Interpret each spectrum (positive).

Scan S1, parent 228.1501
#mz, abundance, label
84.082, 4.98, C5H10N+
130.160, 2.02, 
144.069, 52.15, C9H8N2+•
145.076, 64.26, C9H9N2+ (loss of C5H9N)
146.080, 5.37, 
211.124, 5.36, C14H15N2+ (loss of NH3)
228.150, 100.00, precursor
Annotation: Likely formula C14H17N3 ([M+H]+, ion C14H18N3+). Class: Quinolines and derivatives. Confidence 0.99. Retention 9.4 min.

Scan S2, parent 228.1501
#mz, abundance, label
58.066, 4.06, C3H8N+
84.082, 5.77, C5H10N+
130.159, 3.41, 
144.069, 57.13, C9H8N2+•
145.077, 65.09, C9H9N2+ (loss of C5H9N)
146.080, 4.67, 
211.124, 6.11, C14H15N2+ (loss of NH3)
228.150, 100.00, precursor
Annotation: Likely formula C14H17N3 ([M+H]+, ion C14H18N3+). Confidence 0.99. Retention 9.8 min.

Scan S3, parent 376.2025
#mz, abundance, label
57.071, 5.63, C4H9+
82.066, 5.87, C5H8N+
100.113, 14.96, C6H14N+
110.061, 12.73, C6H8NO+
128.071, 4.91, C6H10NO2+
144.069, 16.22, C9H8N2+•
145.076, 72.76, C9H9N2+
146.079, 6.35, 
149.060, 24.92, C9H9O2+
186.103, 3.85, 
203.107, 12.94, C13H15O2+
204.103, 22.00, C12H14NO2+
212.119, 27.08, C13H14N3+
214.123, 27.79, C14H16NO+
232.134, 98.83, C14H18NO2+
233.137, 6.17, 
247.087, 33.03, C16H11N2O+
293.187, 22.93, 
302.186, 14.33, 
358.192, 10.87, C23H24N3O+ (loss of H2O)
358.250, 5.93, 
376.204, 100.00, precursor
Annotation: Ion C23H26N3O2+; neutral C23H25N3O2, RDBE 13; structure open. Retention 9.6 min.

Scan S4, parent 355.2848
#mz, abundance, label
55.055, 15.20, C4H7+
57.071, 32.33, C4H9+
59.061, 14.22, 
67.055, 14.17, C5H7+
69.071, 65.65, C5H9+
71.087, 23.69, C5H11+
81.071, 74.06, C6H9+
83.086, 87.82, C6H11+
85.029, 22.88, C4H5O2+
85.102, 8.15, C6H13+
95.086, 97.43, C7H11+
97.102, 63.72, C7H13+
99.081, 9.99, C6H11O+
109.102, 100.00, C8H13+
111.117, 26.05, C8H15+
121.102, 29.74, C9H13+
123.117, 46.10, C9H15+
135.117, 7.71, C10H15+
163.148, 9.04, C12H19+
270.103, 30.19, 
271.111, 56.00, 
272.117, 30.83, 
Annotation: Composition C21H39O4+; not identified further. Confidence 1.00. Retention 11.0 min.

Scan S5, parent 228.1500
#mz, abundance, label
84.082, 4.90, C5H10N+
130.160, 1.59, 
144.069, 50.78, C9H8N2+•
145.076, 62.70, C9H9N2+ (loss of C5H9N)
146.080, 4.84, 
211.123, 5.62, C14H15N2+ (loss of NH3)
228.150, 100.00, precursor
Annotation: Likely formula C14H17N3 ([M+H]+, ion C14H18N3+). Class: Quinolines and derivatives. Confidence 0.99. Retention 9.6 min.

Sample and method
Species: Homo sapiens
Mass spectrometer: Q Exactive
Sample metadata: material: cultured cells
Title: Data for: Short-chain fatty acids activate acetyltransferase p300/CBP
